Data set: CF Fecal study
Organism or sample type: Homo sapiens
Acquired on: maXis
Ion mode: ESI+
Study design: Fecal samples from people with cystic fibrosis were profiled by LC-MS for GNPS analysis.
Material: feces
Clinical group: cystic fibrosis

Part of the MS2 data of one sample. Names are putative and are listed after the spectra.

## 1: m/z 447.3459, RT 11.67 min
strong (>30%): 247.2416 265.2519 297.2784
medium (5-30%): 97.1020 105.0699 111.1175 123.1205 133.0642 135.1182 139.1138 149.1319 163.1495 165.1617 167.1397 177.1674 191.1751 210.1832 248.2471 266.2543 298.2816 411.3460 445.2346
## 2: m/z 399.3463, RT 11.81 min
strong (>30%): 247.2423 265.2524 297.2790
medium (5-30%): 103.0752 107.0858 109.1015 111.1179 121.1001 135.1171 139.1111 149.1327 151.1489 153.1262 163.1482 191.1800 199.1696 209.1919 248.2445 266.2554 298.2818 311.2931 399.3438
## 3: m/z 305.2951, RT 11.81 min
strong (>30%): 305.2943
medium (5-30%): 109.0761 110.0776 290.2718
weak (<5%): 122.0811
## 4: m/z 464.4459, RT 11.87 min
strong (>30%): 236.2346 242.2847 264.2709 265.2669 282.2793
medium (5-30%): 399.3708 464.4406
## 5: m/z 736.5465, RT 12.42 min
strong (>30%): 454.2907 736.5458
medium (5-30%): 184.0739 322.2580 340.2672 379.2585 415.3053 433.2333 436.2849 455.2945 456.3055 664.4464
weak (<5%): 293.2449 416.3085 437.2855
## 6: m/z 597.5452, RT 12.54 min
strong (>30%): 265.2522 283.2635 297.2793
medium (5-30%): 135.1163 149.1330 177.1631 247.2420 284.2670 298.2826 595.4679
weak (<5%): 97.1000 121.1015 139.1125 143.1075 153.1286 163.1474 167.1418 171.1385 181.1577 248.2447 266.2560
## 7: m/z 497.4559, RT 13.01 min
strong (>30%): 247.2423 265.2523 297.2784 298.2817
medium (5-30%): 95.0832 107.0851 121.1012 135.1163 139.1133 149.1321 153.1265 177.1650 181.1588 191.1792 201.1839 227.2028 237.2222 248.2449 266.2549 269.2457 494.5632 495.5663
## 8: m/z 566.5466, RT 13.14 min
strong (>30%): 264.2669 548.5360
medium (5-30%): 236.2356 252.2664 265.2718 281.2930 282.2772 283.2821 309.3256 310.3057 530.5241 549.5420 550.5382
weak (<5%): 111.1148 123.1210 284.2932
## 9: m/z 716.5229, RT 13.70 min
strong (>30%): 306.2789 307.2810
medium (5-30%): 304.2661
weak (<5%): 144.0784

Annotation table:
1 (447.3459): Likely formula C28H46O4 ([M+H]+, ion C28H47O4+).
Candidates for C28H46O4 [M+H]+, with the chance of each: CCCCCCCCCC(CCCCCCCC(=O)OC)OC(=O)CCc1ccccc1 (in silico) 8%; CCCCCCC(CCCCCCCCCCC(=O)OC)OC(=O)CCc1ccccc1 (in silico) 4%; not listed 88%
Fragment ions: 297.2784: C19H37O2+; 265.2519: C18H33O+; 247.2416: C18H31+; 149.1319: C11H17+; 133.0642: C9H9O+; 111.1175: C8H15+; 105.0699: C8H9+; 97.1020: C7H13+
2 (399.3463): Likely formula C24H46O4 ([M+H]+, ion C24H47O4+). Class: Fatty Acyls. (p = 0.99).
Fragment ions: 399.3438: C24H47O4+ precursor; 311.2931: C20H39O2+ (loss of C4H8O2); 297.2790: C19H37O2+; 265.2524: C18H33O+; 199.1696: C12H23O2+; 191.1800: C14H23+; 163.1482: C12H19+; 153.1262: C10H17O+; 151.1489: C11H19+; 149.1327: C11H17+; 139.1111: C9H15O+; 135.1171: C10H15+; 121.1001: C9H13+; 111.1179: C8H15+; 109.1015: C8H13+; 107.0858: C8H11+; 103.0752: C5H11O2+
3 (305.2951): Ion formula C20H37N2+; adduct and structure open.
Fragment ions: 305.2943: C20H37N2+ precursor; 290.2718: C19H34N2+•; 109.0761: C6H9N2+
4 (464.4459): [M+H-H2O]+ of Cer 30:1;O2, C30H59NO3 (rule-based lipid annotation). Only the total of carbons and double bonds is known.
Fragment ions: 464.4406: C30H58NO2+ precursor; 282.2793: C18H36NO+; 242.2847: C16H36N+
5 (736.5465): Likely formula C44H75NO6 ([M+Na]+, ion C44H75NNaO6+).
Candidates for C44H75NO6 [M+Na]+, with the chance of each: CCCCCCCCC=CCCCCCCCC(=O)OC1CCC2(C)C(CCC3C2CC(O)C2(C)C(C(C)CCC(=O)NCC(=O)O)CCC32)C1 (in silico) 8%; CCCCCCCCC=CCCCCCCCC(=O)OC1CC2C(CCC3CC(O)CCC32C)C2CCC(C(C)CCC(=O)NCC(=O)O)C12C (in silico) 5%; CCCCCCCCC=CCCCCCCCC(=O)OC1CC2CC(O)CCC2(C)C2CCC3(C)C(C(C)CCC(=O)NCC(=O)O)CCC3C12 (in silico) 3%; not listed 84%
Fragment ions: 736.5458: C44H75NNaO6+ precursor; 456.3055: C26H43NNaO4+; 454.2907: C26H41NNaO4+; 437.2855: C23H42NaO6+; 436.2849: C26H39NNaO3+; 379.2585: C24H36NaO2+; 322.2580: C16H36NO5+; 184.0739: C10H11NNaO+
6 (597.5452): Likely formula C37H72O5 ([M+H]+, ion C37H73O5+). (p = 0.92).
Candidates for C37H72O5 [M+H]+, with the chance of each: (18-methoxy-18-oxooctadecan-7-yl) 12-hydroxyoctadecanoate, CCCCCCC(O)CCCCCCCCCCC(=O)OC(CCCCCC)CCCCCCCCCCC(=O)OC 10%; CCCCCCCCC(CCCCCCCCC(=O)OC)OC(=O)CCCCCCCCCCC(O)CCCCCC (in silico) 3%; not listed 87%
Fragment ions: 297.2793: C19H37O2+; 283.2635: C18H35O2+; 265.2522: C18H33O+; 247.2420: C18H31+; 181.1577: C12H21O+; 177.1631: C13H21+; 163.1474: C12H19+; 149.1330: C11H17+; 135.1163: C10H15+
7 (497.4559): Ion formula C31H61O4+; adduct and structure open. Class: Fatty Acyls.
Fragment ions: 297.2784: C19H37O2+; 269.2457: C17H33O2+; 265.2523: C18H33O+; 247.2423: C18H31+; 237.2222: C16H29O+; 201.1839: C12H25O2+; 191.1792: C14H23+; 181.1588: C12H21O+; 153.1265: C10H17O+; 149.1321: C11H17+; 135.1163: C10H15+; 121.1012: C9H13+; 107.0851: C8H11+
8 (566.5466): C36H71NO3, seen as [M+H]+: Cer 18:1;O2/18:0.
Fragment ions: 548.5360: C36H70NO2+ (loss of H2O); 284.2932: C18H38NO+; 282.2772: C18H36NO+; 264.2669: C18H34N+; 252.2664: C17H34N+
9 (716.5229): [M+H]+ of C39H74NO8P: LNAPE 16:0/N-18:2, CCCCCC=CCC=CCCCCCCCC(=O)NCCOP(=O)(O)OCC(O)COC(=O)CCCCCCCCCCCCCCC, or an isomer much like it. (p = 0.99).
Candidates for C39H74NO8P [M+H]+, with the chance of each: LNAPE 16:0/N-18:2, CCCCCC=CCC=CCCCCCCCC(=O)NCCOP(=O)(O)OCC(O)COC(=O)CCCCCCCCCCCCCCC 41%; CCCCCC=CCC=CCCCCCCCC(=O)NCCOP(=O)(O)OCC(COCCCCCCCCCCCCCC)OC(C)=O 7%; CCCCCC=CCC=CCCCCCCCC(=O)NCCOP(=O)(O)OCC(COCCCCCCCCCCC(C)C)OC(=O)CC 5%; not listed 47%
Fragment ions: 306.2789: C20H36NO+
